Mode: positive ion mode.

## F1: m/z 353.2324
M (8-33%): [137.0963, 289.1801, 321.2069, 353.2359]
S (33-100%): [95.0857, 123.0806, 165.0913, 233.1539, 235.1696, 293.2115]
Ion formula C20H33O5+; adduct and structure open. (p = 1.00). tR 633 s.
Peak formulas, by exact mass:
m/z 95.0857 C7H11+
m/z 123.0806 C8H11O+
m/z 137.0963 C9H13O+
m/z 165.0913 C10H13O2+
m/z 233.1539 C15H21O2+
m/z 235.1696 C15H23O2+
m/z 289.1801 C18H25O3+ (C2H8O2 lost)
m/z 293.2115 C18H29O3+ (C2H4O2 lost)
m/z 321.2069 C19H29O4+ (CH4O lost)
m/z 353.2359 C20H33O5+ (precursor)

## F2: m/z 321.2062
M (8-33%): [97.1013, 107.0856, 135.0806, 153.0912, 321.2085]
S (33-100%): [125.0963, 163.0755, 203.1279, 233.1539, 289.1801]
Ion formula C19H29O4+; adduct and structure open. (p = 1.00). tR 634 s.
Peak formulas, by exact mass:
m/z 97.1013 C7H13+
m/z 107.0856 C8H11+
m/z 125.0963 C8H13O+
m/z 135.0806 C9H11O+
m/z 153.0912 C9H13O2+
m/z 163.0755 C10H11O2+
m/z 203.1279 C10H19O4+
m/z 233.1539 C15H21O2+ (C4H8O2 lost)
m/z 289.1801 C18H25O3+ (CH4O lost)
m/z 321.2085 C19H29O4+ (precursor)

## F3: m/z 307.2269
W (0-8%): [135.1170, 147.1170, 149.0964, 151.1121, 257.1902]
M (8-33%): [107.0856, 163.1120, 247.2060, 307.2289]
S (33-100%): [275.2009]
Ion C19H31O3+, likely [M+H]+ of C19H30O3; structure open. (p = 0.92). tR 635 s.
Peak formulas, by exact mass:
m/z 107.0856 C8H11+
m/z 135.1170 C10H15+
m/z 147.1170 C11H15+
m/z 149.0964 C10H13O+
m/z 151.1121 C10H15O+
m/z 163.1120 C11H15O+
m/z 247.2060 C17H27O+ (C2H4O2 lost)
m/z 257.1902 C18H25O+ (CH6O2 lost)
m/z 275.2009 C18H27O2+ (CH4O lost)
m/z 307.2289 C19H31O3+ (precursor)

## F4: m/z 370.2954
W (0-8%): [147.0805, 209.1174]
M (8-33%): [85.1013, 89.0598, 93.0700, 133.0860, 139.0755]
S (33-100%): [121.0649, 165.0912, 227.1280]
Ion C21H40NO4+, likely [M+NH4]+ of C21H36O4; structure open. Likely class: Phenol ethers. (p = 0.99). tR 635 s.
Peak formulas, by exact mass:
m/z 85.1013 C6H13+
m/z 93.0700 C7H9+
m/z 121.0649 C8H9O+
m/z 139.0755 C8H11O2+
m/z 147.0805 C10H11O+
m/z 165.0912 C10H13O2+
m/z 227.1280 C12H19O4+
Possible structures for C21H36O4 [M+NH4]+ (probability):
CCCCCCC(C)(C)c1ccc(OCCOCCOCCO)cc1 0.29
none of these 0.71

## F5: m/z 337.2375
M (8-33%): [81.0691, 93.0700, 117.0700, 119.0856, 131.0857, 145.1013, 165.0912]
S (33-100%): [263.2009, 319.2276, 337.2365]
Ion formula C20H33O4+; adduct and structure open. (p = 1.00). tR 635 s.
Peak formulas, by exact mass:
m/z 81.0691 C6H9+
m/z 93.0700 C7H9+
m/z 117.0700 C9H9+
m/z 119.0856 C9H11+
m/z 131.0857 C10H11+
m/z 145.1013 C11H13+
m/z 165.0912 C10H13O2+
m/z 263.2009 C17H27O2+ (C3H6O2 lost)
m/z 319.2276 C20H31O3+ (H2O lost)
m/z 337.2365 C20H33O4+ (precursor)

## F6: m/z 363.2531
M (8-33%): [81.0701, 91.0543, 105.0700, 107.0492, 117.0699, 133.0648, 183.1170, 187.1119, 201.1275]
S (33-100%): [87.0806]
Ion formula C22H35O4+; adduct and structure open. (p = 1.00). tR 637 s.
Peak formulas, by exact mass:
m/z 81.0701 C6H9+
m/z 87.0806 C5H11O+
m/z 91.0543 C7H7+
m/z 105.0700 C8H9+
m/z 107.0492 C7H7O+
m/z 117.0699 C9H9+
m/z 133.0648 C9H9O+
m/z 183.1170 C14H15+
m/z 187.1119 C13H15O+
m/z 201.1275 C14H17O+

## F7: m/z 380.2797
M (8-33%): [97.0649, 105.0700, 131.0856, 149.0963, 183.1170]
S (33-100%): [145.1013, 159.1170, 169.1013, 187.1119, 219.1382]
Ion formula C22H38NO4+; adduct and structure open. (p = 0.99). tR 638 s.
Peak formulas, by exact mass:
m/z 97.0649 C6H9O+
m/z 105.0700 C8H9+
m/z 131.0856 C10H11+
m/z 145.1013 C11H13+
m/z 149.0963 C10H13O+
m/z 159.1170 C12H15+
m/z 169.1013 C13H13+
m/z 183.1170 C14H15+
m/z 187.1119 C13H15O+
m/z 219.1382 C14H19O2+

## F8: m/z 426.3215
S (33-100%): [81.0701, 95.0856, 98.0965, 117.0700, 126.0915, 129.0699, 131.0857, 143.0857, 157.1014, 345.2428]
Ion formula C24H44NO5+; adduct and structure open. (p = 0.99). tR 639 s.
Peak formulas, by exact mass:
m/z 81.0701 C6H9+
m/z 95.0856 C7H11+
m/z 117.0700 C9H9+
m/z 129.0699 C10H9+
m/z 131.0857 C10H11+
m/z 143.0857 C11H11+
m/z 157.1014 C12H13+
m/z 345.2428 C22H33O3+ (C2H11NO2 lost)

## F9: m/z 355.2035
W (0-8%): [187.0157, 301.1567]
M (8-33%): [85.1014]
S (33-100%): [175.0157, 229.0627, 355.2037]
Ion C19H32O4P+, likely [M+H]+ of C19H31O4P; structure open. Likely class: Organic phosphoric acids and derivatives. (p = 0.93). tR 639 s.
Peak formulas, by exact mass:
m/z 85.1014 C6H13+
m/z 175.0157 C6H8O4P+
m/z 187.0157 C7H8O4P+
m/z 229.0627 C10H14O4P+
m/z 301.1567 C15H26O4P+ (C4H6 lost)
m/z 355.2037 C19H32O4P+ (precursor)

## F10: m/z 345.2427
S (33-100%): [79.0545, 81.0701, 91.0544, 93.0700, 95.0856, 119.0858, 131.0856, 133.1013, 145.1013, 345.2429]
Ion formula C22H33O3+; adduct and structure open. (p = 0.99). tR 640 s.
Peak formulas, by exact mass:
m/z 79.0545 C6H7+
m/z 81.0701 C6H9+
m/z 91.0544 C7H7+
m/z 93.0700 C7H9+
m/z 95.0856 C7H11+
m/z 119.0858 C9H11+
m/z 131.0856 C10H11+
m/z 133.1013 C10H13+
m/z 145.1013 C11H13+
m/z 345.2429 C22H33O3+ (precursor)

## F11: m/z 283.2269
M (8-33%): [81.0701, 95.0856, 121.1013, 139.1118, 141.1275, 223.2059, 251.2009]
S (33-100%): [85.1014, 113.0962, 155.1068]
Ion formula C17H31O3+; adduct and structure open. (p = 1.00). tR 640 s.
Peak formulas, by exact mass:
m/z 81.0701 C6H9+
m/z 85.1014 C6H13+
m/z 95.0856 C7H11+
m/z 113.0962 C7H13O+
m/z 121.1013 C9H13+
m/z 139.1118 C9H15O+
m/z 141.1275 C9H17O+
m/z 155.1068 C9H15O2+
m/z 223.2059 C15H27O+ (C2H4O2 lost)
m/z 251.2009 C16H27O2+ (CH4O lost)

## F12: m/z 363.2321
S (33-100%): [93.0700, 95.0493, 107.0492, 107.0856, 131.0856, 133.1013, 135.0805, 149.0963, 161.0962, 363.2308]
Ion C22H32FO3+; neutral C22H31FO3, RDBE 7; structure open. tR 640 s.
Peak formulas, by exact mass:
m/z 93.0700 C7H9+
m/z 95.0493 C6H7O+
m/z 107.0492 C7H7O+
m/z 107.0856 C8H11+
m/z 131.0856 C10H11+
m/z 133.1013 C10H13+
m/z 135.0805 C9H11O+
m/z 149.0963 C10H13O+
m/z 161.0962 C11H13O+
m/z 363.2308 C22H32FO3+ (precursor)

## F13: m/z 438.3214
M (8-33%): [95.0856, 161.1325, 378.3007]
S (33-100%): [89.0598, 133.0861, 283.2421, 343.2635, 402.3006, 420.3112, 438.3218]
Ion formula C25H44NO5+; adduct and structure open. (p = 0.99). tR 641 s.
Peak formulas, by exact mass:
m/z 95.0856 C7H11+
m/z 161.1325 C12H17+
m/z 343.2635 C23H35O2+ (C2H9NO3 lost)
m/z 378.3007 C23H40NO3+ (C2H4O2 lost)
m/z 402.3006 C25H40NO3+ (2 H2O lost)
m/z 420.3112 C25H42NO4+ (H2O lost)
m/z 438.3218 C25H44NO5+ (precursor)

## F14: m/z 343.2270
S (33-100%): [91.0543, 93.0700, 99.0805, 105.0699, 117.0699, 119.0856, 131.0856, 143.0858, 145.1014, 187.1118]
Ion formula C22H31O3+; adduct and structure open. (p = 1.00). tR 646 s.
Peak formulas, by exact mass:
m/z 91.0543 C7H7+
m/z 93.0700 C7H9+
m/z 99.0805 C6H11O+
m/z 105.0699 C8H9+
m/z 117.0699 C9H9+
m/z 119.0856 C9H11+
m/z 131.0856 C10H11+
m/z 143.0858 C11H11+
m/z 145.1014 C11H13+
m/z 187.1118 C13H15O+

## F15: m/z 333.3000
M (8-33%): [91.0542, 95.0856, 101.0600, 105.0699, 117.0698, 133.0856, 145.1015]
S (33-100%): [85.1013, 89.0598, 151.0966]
Ion C19H41O4+, likely [M+H]+ of C19H40O4; structure open. Likely class: Organooxygen compounds. (p = 0.91). tR 647 s.
Peak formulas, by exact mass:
m/z 85.1013 C6H13+
m/z 91.0542 C7H7+
m/z 95.0856 C7H11+
m/z 101.0600 C5H9O2+
m/z 105.0699 C8H9+
m/z 151.0966 C6H15O4+
Possible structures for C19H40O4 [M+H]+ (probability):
2-[2-(2-tridecoxyethoxy)ethoxy]ethanol, CCCCCCCCCCCCCOCCOCCOCCO 0.51
none of these 0.49

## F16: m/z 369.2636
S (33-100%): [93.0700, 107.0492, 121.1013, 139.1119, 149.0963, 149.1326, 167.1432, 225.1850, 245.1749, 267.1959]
Ion formula C21H37O5+; adduct and structure open. (p = 0.97). tR 648 s.
Peak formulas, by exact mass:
m/z 93.0700 C7H9+
m/z 107.0492 C7H7O+
m/z 121.1013 C9H13+
m/z 139.1119 C9H15O+
m/z 149.0963 C10H13O+
m/z 149.1326 C11H17+
m/z 167.1432 C11H19O+
m/z 225.1850 C14H25O2+
m/z 245.1749 C13H25O4+
m/z 267.1959 C16H27O3+

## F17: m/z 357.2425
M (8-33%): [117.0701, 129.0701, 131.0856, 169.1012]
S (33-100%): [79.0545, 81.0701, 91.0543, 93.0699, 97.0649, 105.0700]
Ion formula C23H33O3+; adduct and structure open. (p = 1.00). tR 648 s.
Peak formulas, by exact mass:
m/z 79.0545 C6H7+
m/z 81.0701 C6H9+
m/z 91.0543 C7H7+
m/z 93.0699 C7H9+
m/z 97.0649 C6H9O+
m/z 105.0700 C8H9+
m/z 117.0701 C9H9+
m/z 129.0701 C10H9+
m/z 131.0856 C10H11+
m/z 169.1012 C13H13+

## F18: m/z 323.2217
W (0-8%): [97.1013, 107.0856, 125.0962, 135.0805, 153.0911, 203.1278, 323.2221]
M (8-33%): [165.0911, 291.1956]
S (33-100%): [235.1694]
Ion C19H31O4+, likely [M+H]+ of C19H30O4; structure open. (p = 0.87). tR 649 s.
Peak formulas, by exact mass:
m/z 97.1013 C7H13+
m/z 107.0856 C8H11+
m/z 125.0962 C8H13O+
m/z 165.0911 C10H13O2+
m/z 203.1278 C10H19O4+
m/z 235.1694 C15H23O2+ (C4H8O2 lost)
m/z 291.1956 C18H27O3+ (CH4O lost)
m/z 323.2221 C19H31O4+ (precursor)

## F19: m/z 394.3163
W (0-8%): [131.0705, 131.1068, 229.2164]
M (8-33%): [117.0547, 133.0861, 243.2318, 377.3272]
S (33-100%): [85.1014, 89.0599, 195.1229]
Ion C20H44NO6+, likely [M+NH4]+ of C20H40O6; structure open. (p = 0.97). tR 651 s.
Peak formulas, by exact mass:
m/z 85.1014 C6H13+
m/z 89.0599 C4H9O2+
m/z 117.0547 C5H9O3+
m/z 131.0705 C6H11O3+
m/z 131.1068 C7H15O2+
m/z 133.0861 C6H13O3+
m/z 195.1229 C8H19O5+
m/z 229.2164 C14H29O2+
m/z 243.2318 C15H31O2+

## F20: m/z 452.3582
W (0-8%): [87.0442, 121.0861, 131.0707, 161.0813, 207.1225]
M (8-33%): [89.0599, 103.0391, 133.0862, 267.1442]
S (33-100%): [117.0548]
Ion C23H50NO7+, likely [M+NH4]+ of C23H46O7; structure open. (p = 0.95). tR 651 s.
Peak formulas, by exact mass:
m/z 87.0442 C4H7O2+
m/z 89.0599 C4H9O2+
m/z 103.0391 C4H7O3+
m/z 117.0548 C5H9O3+
m/z 121.0861 C5H13O3+
m/z 131.0707 C6H11O3+
m/z 133.0862 C6H13O3+
m/z 161.0813 C7H13O4+
m/z 207.1225 C9H19O5+
m/z 267.1442 C11H23O7+
Possible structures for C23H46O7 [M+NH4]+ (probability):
CCCCCCCCCCCCOCCOCCOCCOCCOCC(=O)OC 0.18
none of these 0.82

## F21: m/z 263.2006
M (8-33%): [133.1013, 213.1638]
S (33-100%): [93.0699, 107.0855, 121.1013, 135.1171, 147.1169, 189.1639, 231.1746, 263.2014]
Ion formula C17H27O2+; adduct and structure open. (p = 1.00). tR 652 s.
Peak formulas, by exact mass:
m/z 93.0699 C7H9+
m/z 107.0855 C8H11+
m/z 121.1013 C9H13+
m/z 133.1013 C10H13+
m/z 135.1171 C10H15+
m/z 147.1169 C11H15+
m/z 189.1639 C14H21+ (C3H6O2 lost)
m/z 213.1638 C16H21+ (CH6O2 lost)
m/z 231.1746 C16H23O+ (CH4O lost)
m/z 263.2014 C17H27O2+ (precursor)

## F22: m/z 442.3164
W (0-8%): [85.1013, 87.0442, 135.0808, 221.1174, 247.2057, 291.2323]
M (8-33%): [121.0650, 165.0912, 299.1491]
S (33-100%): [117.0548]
Ion formula C24H44NO6+; adduct and structure open. (p = 1.00). tR 652 s.
Peak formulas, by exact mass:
m/z 85.1013 C6H13+
m/z 87.0442 C4H7O2+
m/z 117.0548 C5H9O3+
m/z 121.0650 C8H9O+
m/z 165.0912 C10H13O2+
m/z 221.1174 C13H17O3+
m/z 247.2057 C17H27O+
m/z 291.2323 C19H31O2+
m/z 299.1491 C15H23O6+

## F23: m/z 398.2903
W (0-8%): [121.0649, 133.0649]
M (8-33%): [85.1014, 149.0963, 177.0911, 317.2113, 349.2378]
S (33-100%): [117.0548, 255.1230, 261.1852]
Ion C22H40NO5+, likely [M+NH4]+ of C22H36O5; structure open. (p = 0.95). tR 654 s.
Peak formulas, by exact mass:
m/z 85.1014 C6H13+
m/z 117.0548 C5H9O3+
m/z 121.0649 C8H9O+
m/z 133.0649 C9H9O+
m/z 149.0963 C10H13O+
m/z 177.0911 C11H13O2+
m/z 255.1230 C13H19O5+
m/z 317.2113 C20H29O3+ (C2H11NO2 lost)
m/z 349.2378 C21H33O4+ (CH7NO lost)

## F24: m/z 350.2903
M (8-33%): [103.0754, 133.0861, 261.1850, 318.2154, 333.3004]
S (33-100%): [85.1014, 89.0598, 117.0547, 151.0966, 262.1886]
Ion C18H40NO5+, likely [M+NH4]+ of C18H36O5; structure open. (p = 0.93). tR 654 s.
Peak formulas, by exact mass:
m/z 85.1014 C6H13+
m/z 103.0754 C5H11O2+
m/z 117.0547 C5H9O3+
m/z 151.0966 C6H15O4+

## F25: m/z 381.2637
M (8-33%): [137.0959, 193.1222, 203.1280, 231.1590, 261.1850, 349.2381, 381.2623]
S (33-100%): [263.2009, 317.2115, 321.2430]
Ion formula C22H37O5+; adduct and structure open. (p = 0.91). tR 655 s.
Peak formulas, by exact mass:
m/z 137.0959 C9H13O+
m/z 193.1222 C12H17O2+
m/z 203.1280 C10H19O4+
m/z 231.1590 C12H23O4+
m/z 261.1850 C17H25O2+
m/z 263.2009 C17H27O2+
m/z 317.2115 C20H29O3+ (C2H8O2 lost)
m/z 321.2430 C20H33O3+ (C2H4O2 lost)
m/z 349.2381 C21H33O4+ (CH4O lost)
m/z 381.2623 C22H37O5+ (precursor)

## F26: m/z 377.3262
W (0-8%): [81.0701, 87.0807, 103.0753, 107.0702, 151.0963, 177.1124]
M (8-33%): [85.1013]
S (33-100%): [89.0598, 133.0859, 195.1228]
Ion C21H45O5+, likely [M+H]+ of C21H44O5; structure open. (p = 0.98). tR 655 s.
Peak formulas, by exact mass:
m/z 85.1013 C6H13+
m/z 87.0807 C5H11O+
m/z 103.0753 C5H11O2+
m/z 107.0702 C4H11O3+
m/z 151.0963 C6H15O4+
m/z 195.1228 C8H19O5+
Possible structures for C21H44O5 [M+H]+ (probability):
2-[2-[2-(2-tridecoxyethoxy)ethoxy]ethoxy]ethanol, CCCCCCCCCCCCCOCCOCCOCCOCCO 0.43
2-[2-[2-[2-(11-methyldodecoxy)ethoxy]ethoxy]ethoxy]ethanol, CC(C)CCCCCCCCCCOCCOCCOCCOCCO 0.05
none of these 0.52

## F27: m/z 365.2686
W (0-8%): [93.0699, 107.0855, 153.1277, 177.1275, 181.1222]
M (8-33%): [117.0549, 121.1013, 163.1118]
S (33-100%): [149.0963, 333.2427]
Ion formula C22H37O4+; adduct and structure open. (p = 1.00). tR 662 s.
Peak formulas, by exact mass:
m/z 93.0699 C7H9+
m/z 107.0855 C8H11+
m/z 117.0549 C5H9O3+
m/z 121.1013 C9H13+
m/z 149.0963 C10H13O+
m/z 153.1277 C10H17O+
m/z 163.1118 C11H15O+
m/z 177.1275 C12H17O+
m/z 181.1222 C11H17O2+
m/z 333.2427 C21H33O3+ (CH4O lost)

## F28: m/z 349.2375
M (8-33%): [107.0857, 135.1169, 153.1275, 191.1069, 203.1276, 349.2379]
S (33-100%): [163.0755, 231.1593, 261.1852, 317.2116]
Ion C21H33O4+, likely [M+H]+ of C21H32O4; structure open. (p = 0.90). tR 663 s.
Peak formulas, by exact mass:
m/z 107.0857 C8H11+
m/z 135.1169 C10H15+
m/z 153.1275 C10H17O+
m/z 163.0755 C10H11O2+
m/z 191.1069 C12H15O2+
m/z 203.1276 C10H19O4+
m/z 231.1593 C12H23O4+
m/z 261.1852 C17H25O2+ (C4H8O2 lost)
m/z 317.2116 C20H29O3+ (CH4O lost)
m/z 349.2379 C21H33O4+ (precursor)

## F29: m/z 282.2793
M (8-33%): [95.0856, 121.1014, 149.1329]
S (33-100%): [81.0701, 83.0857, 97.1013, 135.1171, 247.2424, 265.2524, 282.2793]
Lipid FA 18:1 amide (C18H35NO, [M+H]+), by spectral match. The chain is known only by its carbons and double bonds. tR 665 s.
Peak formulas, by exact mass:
m/z 81.0701 C6H9+
m/z 83.0857 C6H11+
m/z 95.0856 C7H11+
m/z 97.1013 C7H13+
m/z 121.1014 C9H13+
m/z 135.1171 C10H15+
m/z 149.1329 C11H17+
m/z 247.2424 C18H31+ (H2O + NH3 lost)
m/z 265.2524 C18H33O+ (NH3 lost)
m/z 282.2793 C18H36NO+ (precursor)

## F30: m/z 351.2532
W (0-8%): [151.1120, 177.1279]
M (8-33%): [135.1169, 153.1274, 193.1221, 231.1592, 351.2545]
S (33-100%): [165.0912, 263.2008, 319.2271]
Ion C21H35O4+, likely [M+H]+ of C21H34O4; structure open. (p = 0.90). tR 667 s.
Peak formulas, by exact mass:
m/z 135.1169 C10H15+
m/z 151.1120 C10H15O+
m/z 153.1274 C10H17O+
m/z 165.0912 C10H13O2+
m/z 177.1279 C12H17O+
m/z 193.1221 C12H17O2+
m/z 231.1592 C12H23O4+
m/z 263.2008 C17H27O2+ (C4H8O2 lost)
m/z 319.2271 C20H31O3+ (CH4O lost)
m/z 351.2545 C21H35O4+ (precursor)

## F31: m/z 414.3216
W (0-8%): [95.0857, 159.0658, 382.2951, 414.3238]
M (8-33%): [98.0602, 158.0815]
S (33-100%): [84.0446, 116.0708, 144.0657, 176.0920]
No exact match. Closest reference: aminoadipic acid-C16:0, CCCCCCCCCCCCCCCC(=O)NC(CCCC(=O)O)C(=O)O ([M+H]+ 400.3057), shifted by +14.0157 (+CH2). 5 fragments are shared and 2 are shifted. Ion C23H44NO5+, neutral C23H43NO5. Reads as one more CH2 (methylated form or homolog). Treat the relationship as a lead only. tR 669 s.
Peak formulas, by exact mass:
m/z 95.0857 C7H11+
m/z 98.0602 C5H8NO+
m/z 116.0708 C5H10NO2+
m/z 144.0657 C6H10NO3+
m/z 158.0815 C7H12NO3+
m/z 176.0920 C7H14NO4+
m/z 414.3238 C23H44NO5+ (precursor)

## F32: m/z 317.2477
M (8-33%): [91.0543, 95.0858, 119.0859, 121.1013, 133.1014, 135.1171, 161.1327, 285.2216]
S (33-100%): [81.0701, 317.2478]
Ion formula C21H33O2+; adduct and structure open. (p = 1.00). tR 671 s.
Peak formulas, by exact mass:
m/z 81.0701 C6H9+
m/z 91.0543 C7H7+
m/z 95.0858 C7H11+
m/z 119.0859 C9H11+
m/z 121.1013 C9H13+
m/z 133.1014 C10H13+
m/z 135.1171 C10H15+
m/z 161.1327 C12H17+
m/z 285.2216 C20H29O+ (CH4O lost)

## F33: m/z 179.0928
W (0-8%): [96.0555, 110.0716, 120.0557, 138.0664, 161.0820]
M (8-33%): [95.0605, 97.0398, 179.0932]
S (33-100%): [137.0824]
Ion formula C8H11N4O+; adduct and structure open. (p = 1.00). tR 673 s.
Peak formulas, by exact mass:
m/z 95.0605 C5H7N2+ (C3H4N2O lost)
m/z 97.0398 C4H5N2O+ (C4H6N2 lost)
m/z 137.0824 C6H9N4+ (C2H2O lost)
m/z 179.0932 C8H11N4O+ (precursor)

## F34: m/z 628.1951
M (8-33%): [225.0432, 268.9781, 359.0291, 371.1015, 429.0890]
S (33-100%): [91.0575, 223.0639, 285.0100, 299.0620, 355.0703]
Unknown. tR 686 s.

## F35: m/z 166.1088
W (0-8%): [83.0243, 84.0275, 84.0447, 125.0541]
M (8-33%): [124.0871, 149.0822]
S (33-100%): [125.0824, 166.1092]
Ion formula C7H12N5+; adduct and structure open. (p = 1.00). tR 709 s.
Peak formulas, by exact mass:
m/z 124.0871 C6H10N3+ (CH2N2 lost)
m/z 125.0824 C5H9N4+ (C2H3N lost)
m/z 149.0822 C7H9N4+ (NH3 lost)
m/z 166.1092 C7H12N5+ (precursor)

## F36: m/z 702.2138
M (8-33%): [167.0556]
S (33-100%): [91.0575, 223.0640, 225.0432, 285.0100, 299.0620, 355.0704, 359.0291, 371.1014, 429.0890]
Unknown. tR 713 s.

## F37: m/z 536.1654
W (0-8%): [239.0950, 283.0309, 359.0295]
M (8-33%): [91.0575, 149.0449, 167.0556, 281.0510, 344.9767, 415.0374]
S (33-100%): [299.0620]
Unknown. tR 713 s.

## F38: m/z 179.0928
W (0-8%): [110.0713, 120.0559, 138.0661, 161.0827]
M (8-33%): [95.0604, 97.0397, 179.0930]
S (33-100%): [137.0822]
Ion formula C8H11N4O+; adduct and structure open. (p = 1.00). tR 717 s.
Peak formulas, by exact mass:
m/z 95.0604 C5H7N2+ (C3H4N2O lost)
m/z 97.0397 C4H5N2O+ (C4H6N2 lost)
m/z 137.0822 C6H9N4+ (C2H2O lost)
m/z 179.0930 C8H11N4O+ (precursor)

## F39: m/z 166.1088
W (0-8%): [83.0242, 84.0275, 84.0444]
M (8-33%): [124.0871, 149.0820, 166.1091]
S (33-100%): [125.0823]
Ion formula C7H12N5+; adduct and structure open. (p = 1.00). tR 769 s.
Peak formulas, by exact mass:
m/z 124.0871 C6H10N3+ (CH2N2 lost)
m/z 125.0823 C5H9N4+ (C2H3N lost)
m/z 149.0820 C7H9N4+ (NH3 lost)
m/z 166.1091 C7H12N5+ (precursor)

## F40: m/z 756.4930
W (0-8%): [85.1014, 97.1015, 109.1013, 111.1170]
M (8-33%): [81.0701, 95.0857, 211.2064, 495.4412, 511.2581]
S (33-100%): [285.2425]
Head-group and chain ions give sulfoquinovosyldiacylglycerol: SQDG 14:0_14:0, C37H70O12S, [M+NH4]+. tR 783 s.
Peak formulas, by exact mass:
m/z 81.0701 C6H9+
m/z 85.1014 C6H13+
m/z 95.0857 C7H11+
m/z 97.1015 C7H13+
m/z 109.1013 C8H13+
m/z 211.2064 C14H27O+
m/z 285.2425 C17H33O3+
m/z 495.4412 C31H59O4+
m/z 511.2581 C23H43O10S+

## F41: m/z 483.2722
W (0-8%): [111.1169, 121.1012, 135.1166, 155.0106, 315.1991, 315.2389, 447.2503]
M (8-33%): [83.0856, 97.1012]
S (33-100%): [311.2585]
Ion C22H44O9P+, likely [M+H]+ of C22H43O9P; structure open. (p = 0.98). tR 783 s.
Peak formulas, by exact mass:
m/z 83.0856 C6H11+
m/z 97.1012 C7H13+
m/z 111.1169 C8H15+
m/z 135.1166 C10H15+
m/z 155.0106 C3H8O5P+
m/z 311.2585 C19H35O3+

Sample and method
Source given for the study: Ocean Environmental Samples
Acquired on: Q Exactive
This injection: method: Q Exactive
Title: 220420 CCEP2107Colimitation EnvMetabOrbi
